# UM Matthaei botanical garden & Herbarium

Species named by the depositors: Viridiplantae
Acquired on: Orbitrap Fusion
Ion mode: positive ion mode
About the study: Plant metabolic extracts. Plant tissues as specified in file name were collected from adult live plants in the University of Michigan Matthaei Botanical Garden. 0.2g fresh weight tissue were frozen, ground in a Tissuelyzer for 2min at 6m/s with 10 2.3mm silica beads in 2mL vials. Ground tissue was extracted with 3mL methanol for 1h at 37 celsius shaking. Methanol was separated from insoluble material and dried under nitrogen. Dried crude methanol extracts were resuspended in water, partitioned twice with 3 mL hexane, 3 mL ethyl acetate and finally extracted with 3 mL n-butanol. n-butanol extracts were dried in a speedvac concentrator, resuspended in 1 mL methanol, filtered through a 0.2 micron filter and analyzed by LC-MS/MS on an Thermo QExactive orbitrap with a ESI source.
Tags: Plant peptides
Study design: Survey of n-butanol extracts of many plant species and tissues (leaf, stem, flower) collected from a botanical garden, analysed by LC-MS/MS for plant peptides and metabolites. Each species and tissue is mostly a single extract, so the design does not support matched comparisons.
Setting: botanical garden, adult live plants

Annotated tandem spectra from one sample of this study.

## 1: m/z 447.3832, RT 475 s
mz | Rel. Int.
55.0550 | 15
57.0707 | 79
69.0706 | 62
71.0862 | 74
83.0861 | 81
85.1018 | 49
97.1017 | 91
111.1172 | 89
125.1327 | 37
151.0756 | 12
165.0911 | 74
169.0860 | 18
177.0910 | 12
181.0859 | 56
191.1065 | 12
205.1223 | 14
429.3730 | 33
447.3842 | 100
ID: The ion is C29H51O3+. Class: Prenol lipids.
Peak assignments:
  55.0550: C4H7+
  57.0707: C4H9+
  69.0706: C5H9+
  71.0862: C5H11+
  83.0861: C6H11+
  85.1018: C6H13+
  97.1017: C7H13+
  111.1172: C8H15+
  125.1327: C9H17+
  151.0756: C9H11O2+
  165.0911: C10H13O2+
  169.0860: C9H13O3+
  177.0910: C11H13O2+
  181.0859: C10H13O3+
  191.1065: C12H15O2+
  205.1223: C13H17O2+
  429.3730: C29H49O2+ loss of H2O
  447.3842: C29H51O3+ (precursor)

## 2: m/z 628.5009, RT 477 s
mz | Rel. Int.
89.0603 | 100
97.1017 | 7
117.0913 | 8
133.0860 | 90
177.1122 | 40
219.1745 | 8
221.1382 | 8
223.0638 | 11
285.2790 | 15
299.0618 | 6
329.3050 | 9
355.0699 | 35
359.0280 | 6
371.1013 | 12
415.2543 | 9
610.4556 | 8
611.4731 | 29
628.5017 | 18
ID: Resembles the [M+NH4]+ spectrum of Polidocanol (CCCCCCCCCCCCOCCOCCOCCOCCOCCOCCOCCOCCOCCO, m/z 600.4681); the precursor differs by +C2H4. (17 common, 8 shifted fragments) Formula C32H66O10, [M+NH4]+. The formula is firmer than the structure.
Peak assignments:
  89.0603: C4H9O2+
  97.1017: C7H13+
  117.0913: C6H13O2+
  133.0860: C6H13O3+
  177.1122: C8H17O4+
  221.1382: C10H21O5+
  285.2790: C18H37O2+
  329.3050: C20H41O3+
  415.2543: C18H39O10+
  611.4731: C32H67O10+ loss of NH3
  628.5017: C32H70NO10+ (precursor)

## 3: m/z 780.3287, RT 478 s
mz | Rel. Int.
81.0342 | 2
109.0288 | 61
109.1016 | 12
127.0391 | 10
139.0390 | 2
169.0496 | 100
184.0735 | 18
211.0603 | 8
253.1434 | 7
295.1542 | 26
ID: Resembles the [M+NH4]+ spectrum of Sucrose octaacetate (CC(=O)OCC1OC(OC2(COC(C)=O)OC(COC(C)=O)C(OC(C)=O)C2OC(C)=O)C(OC(C)=O)C(OC(C)=O)C1OC(C)=O, m/z 696.2346); the precursor differs by +C6H12. 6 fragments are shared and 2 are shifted. Ion C34H54NO19+, neutral C34H50O19. The link is tentative.
Peak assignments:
  81.0342: C5H5O+
  109.0288: C6H5O2+
  127.0391: C6H7O3+
  139.0390: C7H7O3+
  169.0496: C8H9O4+
  211.0603: C10H11O5+
  253.1434: C14H21O4+
  295.1542: C16H23O5+
